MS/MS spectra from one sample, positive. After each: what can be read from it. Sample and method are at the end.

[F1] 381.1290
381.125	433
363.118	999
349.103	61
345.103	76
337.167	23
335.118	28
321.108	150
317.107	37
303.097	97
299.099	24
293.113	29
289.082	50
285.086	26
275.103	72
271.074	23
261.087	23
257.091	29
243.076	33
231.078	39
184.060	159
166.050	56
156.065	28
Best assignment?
Ion C17H21N2O8+, likely [M+H]+ of C17H20N2O8; structure open. (p = 0.79). Eluted at 3.5 min.
Fragment ions: 363.118 = C17H19N2O7+ (H2O lost) | 349.103 = C16H17N2O7+ (CH4O lost) | 321.108 = C15H17N2O6+ (C2H4O2 lost) | 303.097 = C15H15N2O5+ (C2H6O3 lost) | 289.082 = C14H13N2O5+ (C3H8O3 lost) | 275.103 = C14H15N2O4+ (C3H6O4 lost) | 184.060 = C8H10NO4+ (C9H11NO4 lost) | 166.050 = C8H8NO3+

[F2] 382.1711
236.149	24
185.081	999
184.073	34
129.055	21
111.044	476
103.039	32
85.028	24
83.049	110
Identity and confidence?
Ion C15H28NO10+, likely [M+NH4]+ of C15H24O10; structure open. (p = 0.85). Eluted at 2.1 min.
Fragment ions: 185.081 = C9H13O4+ (C6H15NO6 lost) | 111.044 = C6H7O2+ | 83.049 = C5H7O+

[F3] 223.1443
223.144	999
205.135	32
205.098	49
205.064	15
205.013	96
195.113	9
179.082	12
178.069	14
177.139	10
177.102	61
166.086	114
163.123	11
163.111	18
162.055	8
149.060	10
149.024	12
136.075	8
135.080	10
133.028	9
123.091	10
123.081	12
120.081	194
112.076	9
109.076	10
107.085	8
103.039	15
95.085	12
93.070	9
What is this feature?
Composition C12H19N2O2+; not identified further. Likely class: Carboxylic acids and derivatives. (p = 0.99). Eluted at 2.6 min.
Fragment ions: 223.144 = C12H19N2O2+ precursor | 195.113 = C10H15N2O2+ (C2H4 lost) | 179.082 = C9H11N2O2+ (C3H8 lost) | 177.139 = C11H17N2+ (CH2O2 lost) | 177.102 = C10H13N2O+ (C2H6O lost) | 166.086 = C9H12NO2+ (C3H7N lost) | 163.123 = C10H15N2+ (C2H4O2 lost) | 163.111 = C11H15O+ (CH4N2O lost) | 149.060 = C9H9O2+ (C3H10N2 lost) | 136.075 = C8H10NO+ (C4H9NO lost) | 120.081 = C8H10N+ (C4H9NO2 lost) | 112.076 = C6H10NO+ (C6H9NO lost) | 109.076 = C6H9N2+ (C6H10O2 lost) | 107.085 = C8H11+ (C4H8N2O2 lost) | 95.085 = C7H11+ (C5H8N2O2 lost) | 93.070 = C7H9+ (C5H10N2O2 lost)

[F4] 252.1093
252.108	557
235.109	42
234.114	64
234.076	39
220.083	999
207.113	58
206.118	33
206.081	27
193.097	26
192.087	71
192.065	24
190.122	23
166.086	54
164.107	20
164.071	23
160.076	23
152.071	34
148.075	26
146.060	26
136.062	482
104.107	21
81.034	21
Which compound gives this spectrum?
Ion C10H14N5O3+, likely [M+H]+ of C10H13N5O3; structure open. (p = 0.76). Eluted at 1.3 min.
Possible structures for C10H13N5O3 [M+H]+ (probability): Deoxyadenosine, Nc1ncnc2c1ncn2C1CC(O)C(CO)O1 20% | cordycepin, Nc1ncnc2c1ncn2C1OC(CO)CC1O 11% | 5'-deoxyadenosine, CC1OC(n2cnc3c(N)ncnc32)C(O)C1O 5% | Oxetanocin A, Nc1ncnc2c1ncn2C1OC(CO)C1CO 5% | none of these 59%
Fragment ions: 252.108 = C10H14N5O3+ precursor | 220.083 = C9H10N5O2+ (CH4O lost) | 192.087 = C8H10N5O+ (C2H4O2 lost) | 136.062 = C5H6N5+ (C5H8O3 lost)

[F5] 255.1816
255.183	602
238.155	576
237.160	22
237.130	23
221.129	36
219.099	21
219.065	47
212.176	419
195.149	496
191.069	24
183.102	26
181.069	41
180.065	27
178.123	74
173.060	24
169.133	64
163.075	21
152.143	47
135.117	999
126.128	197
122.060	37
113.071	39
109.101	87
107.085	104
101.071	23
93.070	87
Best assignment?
Ion C12H23N4O2+, likely [M+H]+ of C12H22N4O2; structure open. (p = 0.90). Eluted at 3.1 min.
Possible structures for C12H22N4O2 [M+H]+ (probability): CC1(C)C2CCC1(C)C(NC(N)=O)C2NC(N)=O 28% | CC1NC(=O)NC1CCCCC1NC(=O)NC1C (in silico) 4% | none of these 68%
Fragment ions: 255.183 = C12H23N4O2+ precursor | 238.155 = C12H20N3O2+ (NH3 lost) | 212.176 = C11H22N3O+ (HNCO lost) | 195.149 = C11H19N2O+ (CH4N2O lost) | 178.123 = C11H16NO+ (CH7N3O lost) | 169.133 = C9H17N2O+ (C3H6N2O lost) | 152.143 = C10H18N+ (C2H5N3O2 lost) | 135.117 = C10H15+ (C2H8N4O2 lost) | 126.128 = C8H16N+ (C4H7N3O2 lost) | 109.101 = C8H13+ (C4H10N4O2 lost) | 107.085 = C8H11+ (C4H12N4O2 lost) | 93.070 = C7H9+ (C5H14N4O2 lost)

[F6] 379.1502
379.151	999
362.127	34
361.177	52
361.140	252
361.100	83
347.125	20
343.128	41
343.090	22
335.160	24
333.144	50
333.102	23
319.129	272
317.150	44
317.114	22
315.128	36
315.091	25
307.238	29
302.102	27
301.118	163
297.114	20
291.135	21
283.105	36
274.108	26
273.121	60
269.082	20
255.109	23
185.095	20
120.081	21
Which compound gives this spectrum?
Composition C18H23N2O7+; not identified further. (p = 0.92). Eluted at 2.7 min.
Fragment ions: 379.151 = C18H23N2O7+ precursor | 361.140 = C18H21N2O6+ (H2O lost) | 347.125 = C17H19N2O6+ (CH4O lost) | 343.128 = C18H19N2O5+ (2 H2O lost) | 335.160 = C17H23N2O5+ (CO2 lost) | 333.144 = C17H21N2O5+ (CH2O2 lost) | 319.129 = C16H19N2O5+ (C2H4O2 lost) | 317.150 = C17H21N2O4+ (CH2O3 lost) | 317.114 = C16H17N2O5+ (C2H6O2 lost) | 302.102 = C16H16NO5+ (C2H7NO2 lost) | 301.118 = C16H17N2O4+ (C2H6O3 lost) | 291.135 = C15H19N2O4+ (C3H4O3 lost) | 283.105 = C13H17NO6+• | 274.108 = C15H16NO4+ (C3H7NO3 lost) | 273.121 = C12H19NO6+• | 185.095 = C13H13O+ (C5H10N2O6 lost) | 120.081 = C8H10N+

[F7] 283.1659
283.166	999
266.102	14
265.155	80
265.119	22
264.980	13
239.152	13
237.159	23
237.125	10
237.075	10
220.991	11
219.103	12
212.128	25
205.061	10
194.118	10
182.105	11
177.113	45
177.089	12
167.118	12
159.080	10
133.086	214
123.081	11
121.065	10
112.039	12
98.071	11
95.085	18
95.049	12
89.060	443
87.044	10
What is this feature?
Ion formula probably C14H23N2O4+. Another ion of the same compound would help confirm this. (p = 0.61). Eluted at 3.0 min.
Fragment ions: 283.166 = C14H23N2O4+ precursor | 265.155 = C14H21N2O3+ (H2O lost) | 237.159 = C13H21N2O2+ (CH2O2 lost) | 212.128 = C11H18NO3+ (C3H5NO lost) | 95.085 = C7H11+ (C7H12N2O4 lost)

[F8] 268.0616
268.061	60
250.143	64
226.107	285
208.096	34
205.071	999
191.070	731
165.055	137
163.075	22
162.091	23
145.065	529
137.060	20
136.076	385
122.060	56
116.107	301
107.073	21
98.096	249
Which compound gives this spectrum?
Formula only (level 4): C10H12F3NO2S, [M+H]+. Eluted at 3.4 min.
Fragment ions: 268.061 = C10H13F3NO2S+ precursor | 205.071 = C9H10F3NO+• | 191.070 = C9H13F2S+ (CFNO2 lost) | 165.055 = C7H11F2S+ (C3H2FNO2 lost) | 145.065 = C10H9O+ (H4F3NOS lost) | 136.076 = C8H10NO+ (C2H3F3OS lost) | 122.060 = C7H8NO+ (C3H5F3OS lost) | 98.096 = C6H12N+ (C4HF3O2S lost)

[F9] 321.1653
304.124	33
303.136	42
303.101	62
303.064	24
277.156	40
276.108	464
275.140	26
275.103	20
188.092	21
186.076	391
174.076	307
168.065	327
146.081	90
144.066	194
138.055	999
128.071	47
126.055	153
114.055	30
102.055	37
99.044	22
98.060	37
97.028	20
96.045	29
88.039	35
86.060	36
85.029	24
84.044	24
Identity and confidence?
Composition C13H25N2O7+; not identified further. Likely class: Organooxygen compounds. (p = 1.00). Eluted at 1.5 min.
Fragment ions: 276.108 = C11H18NO7+ (C2H7N lost) | 186.076 = C8H12NO4+ (C5H13NO3 lost) | 174.076 = C7H12NO4+ (C6H13NO3 lost) | 168.065 = C8H10NO3+ (C5H15NO4 lost) | 146.081 = C6H12NO3+ (C7H13NO4 lost) | 144.066 = C6H10NO3+ (C7H15NO4 lost) | 138.055 = C7H8NO2+ (C6H17NO5 lost) | 128.071 = C6H10NO2+ (C7H15NO5 lost) | 126.055 = C6H8NO2+ (C7H17NO5 lost)

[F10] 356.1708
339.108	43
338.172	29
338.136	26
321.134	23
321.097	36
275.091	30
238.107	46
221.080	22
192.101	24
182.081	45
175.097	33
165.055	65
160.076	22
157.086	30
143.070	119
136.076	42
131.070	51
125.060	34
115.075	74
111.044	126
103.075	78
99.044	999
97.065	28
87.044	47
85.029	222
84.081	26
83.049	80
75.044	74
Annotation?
Composition C17H26NO7+; not identified further. (p = 0.98). Eluted at 3.0 min.
Fragment ions: 238.107 = C12H16NO4+ (C5H10O3 lost) | 182.081 = C9H12NO3+ (C8H14O4 lost) | 165.055 = C9H9O3+ (C8H17NO4 lost) | 143.070 = C7H11O3+ | 136.076 = C8H10NO+ | 131.070 = C6H11O3+ | 115.075 = C6H11O2+ | 111.044 = C6H7O2+ | 103.075 = C5H11O2+ | 99.044 = C5H7O2+ | 87.044 = C4H7O2+ | 85.029 = C4H5O2+ | 83.049 = C5H7O+ | 75.044 = C3H7O2+

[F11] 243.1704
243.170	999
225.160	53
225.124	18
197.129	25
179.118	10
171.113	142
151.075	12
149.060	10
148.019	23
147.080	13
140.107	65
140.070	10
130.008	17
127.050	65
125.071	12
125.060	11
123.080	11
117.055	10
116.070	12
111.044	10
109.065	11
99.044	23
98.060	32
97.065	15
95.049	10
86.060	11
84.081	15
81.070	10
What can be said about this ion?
Composition C12H23N2O3+; not identified further. (p = 0.98). Eluted at 1.4 min.
Fragment ions: 243.170 = C12H23N2O3+ precursor | 225.160 = C12H21N2O2+ (H2O lost) | 197.129 = C10H17N2O2+ (C2H6O lost) | 179.118 = C10H15N2O+ (C2H8O2 lost) | 171.113 = C8H15N2O2+ (C4H8O lost) | 151.075 = C9H11O2+ (C3H12N2O lost) | 147.080 = C10H11O+ (C2H12N2O2 lost) | 140.107 = C8H14NO+ (C4H9NO2 lost) | 140.070 = C7H10NO2+ (C5H13NO lost) | 127.050 = C5H7N2O2+ (C7H16O lost) | 125.071 = C6H9N2O+ (C6H14O2 lost) | 125.060 = C7H9O2+ (C5H14N2O lost) | 117.055 = C5H9O3+ (C7H14N2 lost) | 116.070 = C5H10NO2+ (C7H13NO lost) | 111.044 = C6H7O2+ (C6H16N2O lost) | 109.065 = C7H9O+ (C5H14N2O2 lost) | 99.044 = C5H7O2+ (C7H16N2O lost) | 98.060 = C5H8NO+ (C7H15NO2 lost) | 97.065 = C6H9O+ (C6H14N2O2 lost) | 95.049 = C6H7O+ (C6H16N2O2 lost) | 86.060 = C4H8NO+ (C8H15NO2 lost) | 84.081 = C5H10N+ (C7H13NO3 lost) | 81.070 = C6H9+ (C6H14N2O3 lost)

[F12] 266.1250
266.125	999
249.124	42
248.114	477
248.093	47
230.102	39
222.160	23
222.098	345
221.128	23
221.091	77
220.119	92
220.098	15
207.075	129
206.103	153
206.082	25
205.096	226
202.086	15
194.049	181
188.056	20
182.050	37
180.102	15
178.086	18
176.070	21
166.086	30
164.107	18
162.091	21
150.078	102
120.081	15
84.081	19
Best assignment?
Ion C11H16N5O3+, likely [M+H]+ of C11H15N5O3; structure open. (p = 0.87). Eluted at 1.8 min.
Possible structures for C11H15N5O3 [M+H]+ (probability): CC(O)C(O)c1cnc2[nH]c(N(C)C)nc(=O)c2n1 (in silico) 16% | none of these 84%
Fragment ions: 266.125 = C11H16N5O3+ precursor | 248.114 = C11H14N5O2+ (H2O lost) | 222.098 = C9H12N5O2+ (C2H4O lost) | 221.091 = C9H11N5O2+• | 220.119 = C10H14N5O+ (CH2O2 lost) | 207.075 = C8H9N5O2+• | 206.103 = C9H12N5O+ (C2H4O2 lost) | 205.096 = C9H11N5O+• | 188.056 = C8H6N5O+ (C3H10O2 lost) | 166.086 = C9H12NO2+ (C2H4N4O lost) | 150.078 = C6H8N5+ (C5H8O3 lost) | 84.081 = C5H10N+ (C6H6N4O3 lost)

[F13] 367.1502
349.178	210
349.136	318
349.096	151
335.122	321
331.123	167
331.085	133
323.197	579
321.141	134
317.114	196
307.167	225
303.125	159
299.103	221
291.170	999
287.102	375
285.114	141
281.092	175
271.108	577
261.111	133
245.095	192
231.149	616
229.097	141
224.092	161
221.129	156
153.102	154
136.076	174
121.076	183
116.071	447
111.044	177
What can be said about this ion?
Ion C17H23N2O7+, likely [M+H]+ of C17H22N2O7; structure open. (p = 0.91). Eluted at 3.5 min.
Fragment ions: 299.103 = C16H15N2O4+ (CH8O3 lost) | 287.102 = C15H15N2O4+ (C2H8O3 lost) | 281.092 = C16H13N2O3+ (CH10O4 lost) | 271.108 = C15H15N2O3+ (C2H8O4 lost) | 231.149 = C14H19N2O+ (C3H4O6 lost) | 229.097 = C13H13N2O2+ (C4H10O5 lost) | 224.092 = C11H14NO4+ (C6H9NO3 lost) | 221.129 = C12H17N2O2+ (C5H6O5 lost) | 153.102 = C8H13N2O+ | 136.076 = C8H10NO+ | 121.076 = C7H9N2+ | 116.071 = C5H10NO2+ | 111.044 = C6H7O2+

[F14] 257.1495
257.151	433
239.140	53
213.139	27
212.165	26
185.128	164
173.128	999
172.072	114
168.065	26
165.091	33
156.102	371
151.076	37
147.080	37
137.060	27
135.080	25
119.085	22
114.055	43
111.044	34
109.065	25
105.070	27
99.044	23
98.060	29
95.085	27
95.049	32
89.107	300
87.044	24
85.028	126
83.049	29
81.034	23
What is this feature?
Ion C12H21N2O4+, likely [M+H]+ of C12H20N2O4; structure open. (p = 0.82). Eluted at 2.1 min.
Possible structures for C12H20N2O4 [M+H]+ (probability): 3-oxo-N-[4-(3-oxobutanoylamino)butyl]butanamide, CC(=O)CC(=O)NCCCCNC(=O)CC(C)=O 27% | none of these 73%
Fragment ions: 257.151 = C12H21N2O4+ precursor | 239.140 = C12H19N2O3+ (H2O lost) | 185.128 = C9H17N2O2+ (C3H4O2 lost) | 173.128 = C8H17N2O2+ (C4H4O2 lost) | 156.102 = C8H14NO2+ (C4H7NO2 lost) | 114.055 = C5H8NO2+ (C7H13NO2 lost) | 89.107 = C4H13N2+ (C8H8O4 lost) | 85.028 = C4H5O2+ (C8H16N2O2 lost)

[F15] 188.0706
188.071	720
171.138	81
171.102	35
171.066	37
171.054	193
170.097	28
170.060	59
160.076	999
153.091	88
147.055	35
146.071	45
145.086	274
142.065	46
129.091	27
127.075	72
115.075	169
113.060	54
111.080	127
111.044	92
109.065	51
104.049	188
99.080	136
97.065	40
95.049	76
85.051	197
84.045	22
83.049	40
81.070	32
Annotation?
Composition C11H10NO2+; not identified further. (p = 0.99). Eluted at 3.2 min.
Fragment ions: 188.071 = C11H10NO2+ precursor | 170.060 = C11H8NO+ (H2O lost) | 160.076 = C10H10NO+ (CO lost) | 142.065 = C10H8N+ (CH2O2 lost) | 111.044 = C6H7O2+ (C5H3N lost) | 104.049 = C7H6N+ (C4H4O2 lost) | 95.049 = C6H7O+ (C5H3NO lost) | 83.049 = C5H7O+ (C6H3NO lost)

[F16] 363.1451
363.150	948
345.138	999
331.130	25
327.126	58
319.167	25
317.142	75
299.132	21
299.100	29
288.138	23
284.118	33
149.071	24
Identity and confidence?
No annotation. Eluted at 3.4 min.

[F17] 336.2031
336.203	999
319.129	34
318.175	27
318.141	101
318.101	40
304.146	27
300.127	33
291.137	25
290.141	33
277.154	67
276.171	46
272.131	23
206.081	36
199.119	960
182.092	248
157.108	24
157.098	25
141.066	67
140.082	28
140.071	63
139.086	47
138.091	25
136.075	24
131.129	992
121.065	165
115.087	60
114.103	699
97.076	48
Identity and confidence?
Ion C16H26N5O3+, likely [M+H]+ of C16H25N5O3; structure open. (p = 0.98). Eluted at 3.2 min.
Possible structures for C16H25N5O3 [M+H]+ (probability): N=C(N)NCCCCNC(=O)CC(=O)NCCc1ccc(O)cc1 (in silico) 18% | none of these 82%
Fragment ions: 336.203 = C16H26N5O3+ precursor | 277.154 = C15H21N2O3+ (CH5N3 lost) | 276.171 = C15H22N3O2+ (CH4N2O lost) | 199.119 = C8H15N4O2+ (C8H11NO lost) | 182.092 = C8H12N3O2+ (C8H14N2O lost) | 141.066 = C6H9N2O2+ (C10H17N3O lost) | 140.071 = C7H10NO2+ (C9H16N4O lost) | 139.086 = C7H11N2O+ (C9H15N3O2 lost) | 131.129 = C5H15N4+ | 121.065 = C8H9O+ | 115.087 = C5H11N2O+ | 114.103 = C5H12N3+ | 97.076 = C5H9N2+

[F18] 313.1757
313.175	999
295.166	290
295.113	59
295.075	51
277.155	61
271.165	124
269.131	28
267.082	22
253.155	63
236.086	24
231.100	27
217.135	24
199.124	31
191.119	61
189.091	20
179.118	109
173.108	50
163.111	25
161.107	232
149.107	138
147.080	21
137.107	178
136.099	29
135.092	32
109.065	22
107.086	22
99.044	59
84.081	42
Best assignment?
Ion C15H25N2O5+, likely [M+H]+ of C15H24N2O5; structure open. Likely class: Benzene and substituted derivatives. (p = 0.96). Eluted at 3.3 min.
Possible structures for C15H24N2O5 [M+H]+ (probability): CC(=O)Nc1cc(C)c(C)cc1NCC(O)C(O)C(O)CO (in silico) 21% | none of these 79%
Fragment ions: 313.175 = C15H25N2O5+ precursor | 295.166 = C15H23N2O4+ (H2O lost) | 277.155 = C15H21N2O3+ (2 H2O lost) | 271.165 = C13H23N2O4+ (C2H2O lost) | 253.155 = C13H21N2O3+ (C2H4O2 lost) | 199.124 = C13H15N2+ (C2H10O5 lost) | 191.119 = C11H15N2O+ (C4H10O4 lost) | 189.091 = C12H13O2+ (C3H12N2O3 lost) | 179.118 = C10H15N2O+ (C5H10O4 lost) | 161.107 = C10H13N2+ (C5H12O5 lost) | 149.107 = C9H13N2+ (C6H12O5 lost) | 147.080 = C10H11O+ (C5H14N2O4 lost) | 137.107 = C8H13N2+ (C7H12O5 lost) | 136.099 = C8H12N2+• | 109.065 = C7H9O+ | 107.086 = C8H11+ | 99.044 = C5H7O2+ | 84.081 = C5H10N+

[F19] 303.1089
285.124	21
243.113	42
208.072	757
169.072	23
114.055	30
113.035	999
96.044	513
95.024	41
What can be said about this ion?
Best formula C14H14N4O4 as [M+H]+; not identified further. Eluted at 1.9 min.
Fragment ions: 208.072 = C9H10N3O3+ (C5H5NO lost) | 113.035 = C4H5N2O2+ (C10H10N2O2 lost) | 96.044 = C5H6NO+ | 95.024 = C4H3N2O+

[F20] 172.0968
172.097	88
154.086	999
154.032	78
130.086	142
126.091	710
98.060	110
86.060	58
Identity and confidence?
Ion C8H14NO3+, likely [M+H]+ of C8H13NO3; structure open. (p = 0.97). Eluted at 2.5 min.
Possible structures for C8H13NO3 [M+H]+ (probability): 4-oxo-4-pyrrolidin-1-ylbutanoic acid, O=C(O)CCC(=O)N1CCCC1 17% | 4-(2-oxopyrrolidin-1-yl)butanoic acid, O=C(O)CCCN1CCCC1=O 4% | none of these 79%
Fragment ions: 172.097 = C8H14NO3+ precursor | 154.086 = C8H12NO2+ (H2O lost) | 130.086 = C6H12NO2+ (C2H2O lost) | 126.091 = C7H12NO+ (CH2O2 lost) | 98.060 = C5H8NO+ (C3H6O2 lost) | 86.060 = C4H8NO+ (C4H6O2 lost)

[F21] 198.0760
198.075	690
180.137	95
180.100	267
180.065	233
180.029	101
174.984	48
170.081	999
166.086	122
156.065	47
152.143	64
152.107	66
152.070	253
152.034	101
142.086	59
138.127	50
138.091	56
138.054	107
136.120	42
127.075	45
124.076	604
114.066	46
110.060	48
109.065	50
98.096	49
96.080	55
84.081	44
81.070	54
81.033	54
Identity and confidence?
Composition C9H12NO4+; not identified further. (p = 1.00). Eluted at 2.2 min.
Fragment ions: 198.075 = C9H12NO4+ precursor | 180.065 = C9H10NO3+ (H2O lost) | 170.081 = C8H12NO3+ (CO lost) | 156.065 = C7H10NO3+ (C2H2O lost) | 152.070 = C8H10NO2+ (CH2O2 lost) | 152.034 = C7H6NO3+ (C2H6O lost) | 142.086 = C7H12NO2+ (C2O2 lost) | 138.054 = C7H8NO2+ (C2H4O2 lost) | 127.075 = C7H11O2+ (C2HNO2 lost) | 124.076 = C7H10NO+ (C2H2O3 lost) | 110.060 = C6H8NO+ (C3H4O3 lost) | 109.065 = C7H9O+ (C2H3NO3 lost) | 98.096 = C6H12N+ (C3O4 lost) | 96.080 = C6H10N+ (C3H2O4 lost) | 84.081 = C5H10N+ (C4H2O4 lost) | 81.070 = C6H9+ (C3H3NO4 lost) | 81.033 = C5H5O+ (C4H7NO3 lost)

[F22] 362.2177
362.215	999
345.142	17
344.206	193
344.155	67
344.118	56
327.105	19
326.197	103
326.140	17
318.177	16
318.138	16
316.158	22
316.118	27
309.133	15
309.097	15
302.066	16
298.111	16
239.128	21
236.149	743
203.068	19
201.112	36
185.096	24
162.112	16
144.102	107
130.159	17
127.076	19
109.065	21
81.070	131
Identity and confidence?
Level 4: C17H31NO7 | [M+H]+. Eluted at 3.2 min.
Fragment ions: 362.215 = C17H32NO7+ precursor | 344.206 = C17H30NO6+ (H2O lost) | 326.197 = C17H28NO5+ (2 H2O lost) | 236.149 = C10H22NO5+ (C7H10O2 lost) | 201.112 = C10H17O4+ (C7H15NO3 lost) | 144.102 = C7H14NO2+ | 81.070 = C6H9+

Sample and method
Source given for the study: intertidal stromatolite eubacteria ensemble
Acquired on: Q Exactive
Study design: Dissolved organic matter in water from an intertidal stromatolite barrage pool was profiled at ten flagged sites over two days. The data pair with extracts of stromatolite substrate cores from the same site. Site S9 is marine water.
Material: pool water (dissolved organic matter)
Method: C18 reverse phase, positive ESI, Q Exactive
Site: S6
Setting: stromatolite barrage pool
Title: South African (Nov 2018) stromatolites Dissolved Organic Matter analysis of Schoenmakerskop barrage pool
